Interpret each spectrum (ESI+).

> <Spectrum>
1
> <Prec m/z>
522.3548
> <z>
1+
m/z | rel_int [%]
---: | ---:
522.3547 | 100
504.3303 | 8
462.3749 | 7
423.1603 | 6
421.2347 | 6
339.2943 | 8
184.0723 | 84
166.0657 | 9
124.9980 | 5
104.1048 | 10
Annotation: Composition C26H53NO7P+; not identified further. Class: Glycerophospholipids. (p = 0.99). RT 7.8 min.
Peaks:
- m/z 166.0657 C12H8N+
- m/z 184.0723 C5H15NO4P+
- m/z 421.2347 C20H38O7P+
- m/z 522.3547 C26H53NO7P+ (precursor)

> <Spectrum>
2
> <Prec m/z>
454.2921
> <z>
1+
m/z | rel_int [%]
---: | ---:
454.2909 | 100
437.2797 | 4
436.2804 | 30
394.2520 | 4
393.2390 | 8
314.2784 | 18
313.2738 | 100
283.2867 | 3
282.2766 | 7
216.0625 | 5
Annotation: Level 3: LPE 16:0 | C21H44NO7P | [M+H]+. RT 7.5 min.
Peaks:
- m/z 216.0625 C5H15NO6P+
- m/z 313.2738 C19H37O3+
- m/z 393.2390 C19H38O6P+
- m/z 436.2804 C21H43NO6P+
- m/z 454.2909 C21H45NO7P+ (precursor)

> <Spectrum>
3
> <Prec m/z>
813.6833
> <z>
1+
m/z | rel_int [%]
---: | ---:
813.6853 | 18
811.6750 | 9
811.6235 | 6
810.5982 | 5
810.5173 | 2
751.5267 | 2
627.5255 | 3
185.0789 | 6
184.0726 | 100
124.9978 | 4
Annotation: Lipid: SM 42:2;O2 (C47H93N2O6P, [M+H]+). RT 10.2 min.
Peaks:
- m/z 124.9978 C4HN2O3+
- m/z 184.0726 C5H15NO4P+
- m/z 813.6853 C47H94N2O6P+ (precursor)

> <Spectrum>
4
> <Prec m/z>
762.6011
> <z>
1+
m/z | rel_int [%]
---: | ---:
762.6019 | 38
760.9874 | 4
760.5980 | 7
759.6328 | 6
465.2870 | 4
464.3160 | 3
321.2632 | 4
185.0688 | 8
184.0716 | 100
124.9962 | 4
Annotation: Level 3: PC 34:0 | C42H84NO8P | [M+H]+. RT 10.2 min.
Peaks:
- m/z 184.0716 C9H12O4+•
- m/z 762.6019 C42H85NO8P+ (precursor)

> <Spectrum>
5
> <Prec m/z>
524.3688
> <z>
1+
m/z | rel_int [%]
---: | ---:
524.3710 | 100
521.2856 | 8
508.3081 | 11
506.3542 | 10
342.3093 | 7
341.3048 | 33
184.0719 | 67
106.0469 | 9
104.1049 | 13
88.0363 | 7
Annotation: Composition C26H55NO7P+; not identified further. Class: Glycerophospholipids. (p = 0.99). RT 8.5 min.
Peaks:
- m/z 184.0719 C5H15NO4P+
- m/z 341.3048 C21H41O3+
- m/z 524.3710 C26H55NO7P+ (precursor)

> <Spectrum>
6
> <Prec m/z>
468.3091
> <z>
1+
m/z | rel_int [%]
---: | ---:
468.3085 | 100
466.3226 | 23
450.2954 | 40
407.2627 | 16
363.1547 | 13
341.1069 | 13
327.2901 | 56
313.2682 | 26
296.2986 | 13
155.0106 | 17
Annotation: Fragments are those of a lysophosphatidylethanolamine. Mass fits LPE 17:0, C22H46NO7P, as [M+H]+. RT 7.9 min.
Peaks:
- m/z 155.0106 C3H8O5P+
- m/z 327.2901 C20H39O3+
- m/z 450.2954 C22H45NO6P+
- m/z 468.3085 C22H47NO7P+ (precursor)

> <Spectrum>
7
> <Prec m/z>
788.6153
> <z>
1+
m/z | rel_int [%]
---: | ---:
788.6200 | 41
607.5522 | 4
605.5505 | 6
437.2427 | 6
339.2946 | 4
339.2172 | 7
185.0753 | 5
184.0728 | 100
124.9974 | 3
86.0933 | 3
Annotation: Level 3: PC 36:1 | C44H86NO8P | [M+H]+. Only the total of carbons and double bonds is known. RT 9.9 min.
Peaks:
- m/z 184.0728 C5H15NO4P+
- m/z 339.2172 C19H31O5+
- m/z 605.5505 C39H73O4+
- m/z 788.6200 C44H87NO8P+ (precursor)

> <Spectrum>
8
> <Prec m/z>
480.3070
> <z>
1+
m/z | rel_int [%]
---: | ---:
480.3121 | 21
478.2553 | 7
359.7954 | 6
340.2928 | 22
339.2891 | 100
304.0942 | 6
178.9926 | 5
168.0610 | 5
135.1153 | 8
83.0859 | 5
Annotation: Level 3: LPE 18:1 | C23H46NO7P | [M+H]+. RT 7.6 min.
Peaks:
- m/z 83.0859 C6H11+
- m/z 339.2891 C21H39O3+
- m/z 480.3121 C23H47NO7P+ (precursor)

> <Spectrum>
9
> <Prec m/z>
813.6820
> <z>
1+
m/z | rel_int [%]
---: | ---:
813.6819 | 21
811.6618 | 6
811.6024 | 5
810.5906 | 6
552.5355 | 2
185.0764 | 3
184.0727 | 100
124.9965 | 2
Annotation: Lipid: SM 42:2;O2 (C47H93N2O6P, [M+H]+). RT 10.8 min.
Peaks:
- m/z 184.0727 C5H15NO4P+
- m/z 813.6819 C47H94N2O6P+ (precursor)

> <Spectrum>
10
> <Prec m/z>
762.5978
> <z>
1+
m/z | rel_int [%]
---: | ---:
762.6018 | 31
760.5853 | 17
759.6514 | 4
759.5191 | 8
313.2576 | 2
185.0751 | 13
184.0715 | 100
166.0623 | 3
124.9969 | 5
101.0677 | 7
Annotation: Lipid: PC 34:0 (C42H84NO8P, [M+H]+). RT 10.9 min.
Peaks:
- m/z 184.0715 C9H12O4+•
- m/z 762.6018 C42H85NO8P+ (precursor)

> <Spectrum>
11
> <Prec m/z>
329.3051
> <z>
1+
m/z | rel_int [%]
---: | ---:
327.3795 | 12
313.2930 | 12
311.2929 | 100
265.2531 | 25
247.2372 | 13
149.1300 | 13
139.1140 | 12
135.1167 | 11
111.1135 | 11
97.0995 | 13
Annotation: Composition C20H41O3+; not identified further. (p = 0.99). RT 10.4 min.
Possible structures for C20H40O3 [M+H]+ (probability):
- Glycol stearate, CCCCCCCCCCCCCCCCCC(=O)OCCO (0.30)
- omega-hydroxy-3,7,11,15-tetramethyl-hexadecanoate, CC(CO)CCCC(C)CCCC(C)CCCC(C)CC(=O)O (0.24)
- 3-hydroxyeicosanoate, CCCCCCCCCCCCCCCCCC(O)CC(=O)O (0.05)
- 15-hydroxyicosanoic acid, CCCCCC(O)CCCCCCCCCCCCCC(=O)O (0.04)
- 2-hydroxyeicosanoate, CCCCCCCCCCCCCCCCCCC(O)C(=O)O (0.04)
- something else (0.33)
Peaks:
- m/z 135.1167 C10H15+
- m/z 265.2531 C18H33O+
- m/z 311.2929 C20H39O2+

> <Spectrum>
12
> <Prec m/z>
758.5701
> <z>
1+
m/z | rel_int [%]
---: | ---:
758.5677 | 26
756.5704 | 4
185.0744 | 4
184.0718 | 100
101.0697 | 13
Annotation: Lipid: PC 34:2 (C42H80NO8P, [M+H]+). RT 11.8 min.
Peaks:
- m/z 184.0718 C5H15NO4P+
- m/z 758.5677 C42H81NO8P+ (precursor)

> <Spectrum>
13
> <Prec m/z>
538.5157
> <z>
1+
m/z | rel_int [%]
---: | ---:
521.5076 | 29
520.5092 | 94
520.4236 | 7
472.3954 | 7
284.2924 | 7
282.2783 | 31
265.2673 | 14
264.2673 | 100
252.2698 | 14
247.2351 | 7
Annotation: [M+H]+ of Cer 18:1;O2/16:0, C34H67NO3 (rule-based lipid annotation). RT 13.9 min.
Peaks:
- m/z 252.2698 C17H34N+
- m/z 264.2673 C18H34N+
- m/z 282.2783 C18H36NO+
- m/z 520.5092 C34H66NO2+

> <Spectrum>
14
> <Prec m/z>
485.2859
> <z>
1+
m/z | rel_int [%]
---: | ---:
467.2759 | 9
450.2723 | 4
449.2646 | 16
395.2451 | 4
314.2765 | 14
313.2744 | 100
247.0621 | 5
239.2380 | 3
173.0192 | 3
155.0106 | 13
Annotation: [M+H]+ of C22H45O9P. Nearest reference: LPG 16:0; the fit is partial. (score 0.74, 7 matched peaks). RT 7.9 min.
Peaks:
- m/z 155.0106 C3H8O5P+
- m/z 239.2380 C16H31O+
- m/z 313.2744 C19H37O3+
- m/z 449.2646 C22H42O7P+

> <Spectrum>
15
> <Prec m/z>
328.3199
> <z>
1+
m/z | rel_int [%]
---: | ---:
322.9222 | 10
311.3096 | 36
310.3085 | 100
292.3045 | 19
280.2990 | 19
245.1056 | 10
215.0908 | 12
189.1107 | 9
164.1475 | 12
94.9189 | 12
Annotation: Composition C20H42NO2+; not identified further. (p = 0.99). RT 7.8 min.
Peaks:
- m/z 280.2990 C19H38N+
- m/z 310.3085 C20H40NO+

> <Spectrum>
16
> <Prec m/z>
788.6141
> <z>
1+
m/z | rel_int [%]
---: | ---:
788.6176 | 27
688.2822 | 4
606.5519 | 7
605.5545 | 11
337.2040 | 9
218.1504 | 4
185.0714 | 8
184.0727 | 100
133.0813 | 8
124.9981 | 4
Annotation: Fragments are those of a phosphatidylcholine. Mass fits PC 36:1, C44H86NO8P, as [M+H]+. Only the total of carbons and double bonds is known. RT 9.0 min.
Peaks:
- m/z 184.0727 C5H15NO4P+
- m/z 788.6176 C44H87NO8P+ (precursor)

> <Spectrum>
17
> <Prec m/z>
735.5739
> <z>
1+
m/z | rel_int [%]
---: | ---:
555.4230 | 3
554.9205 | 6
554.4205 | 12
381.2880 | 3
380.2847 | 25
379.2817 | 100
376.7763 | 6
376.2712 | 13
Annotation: Composition C42H80NaO8+; not identified further. Class: Glycerolipids. (p = 0.95). RT 9.8 min.
Peaks:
- m/z 554.4205 C32H58O7+•

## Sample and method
Source: Mus musculus
Instrument: maXis
Preparation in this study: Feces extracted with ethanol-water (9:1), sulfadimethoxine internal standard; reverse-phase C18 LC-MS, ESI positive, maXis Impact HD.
Time: 11 months
Antibiotics: none
Method: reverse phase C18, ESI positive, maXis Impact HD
Treatment: high-fat diet
Material: feces
Health: NASH, HCC, no IgA
Genotype: Iga knockout
Strain: C57Bl/6
Extract: ethanol-water (9:1)
Title: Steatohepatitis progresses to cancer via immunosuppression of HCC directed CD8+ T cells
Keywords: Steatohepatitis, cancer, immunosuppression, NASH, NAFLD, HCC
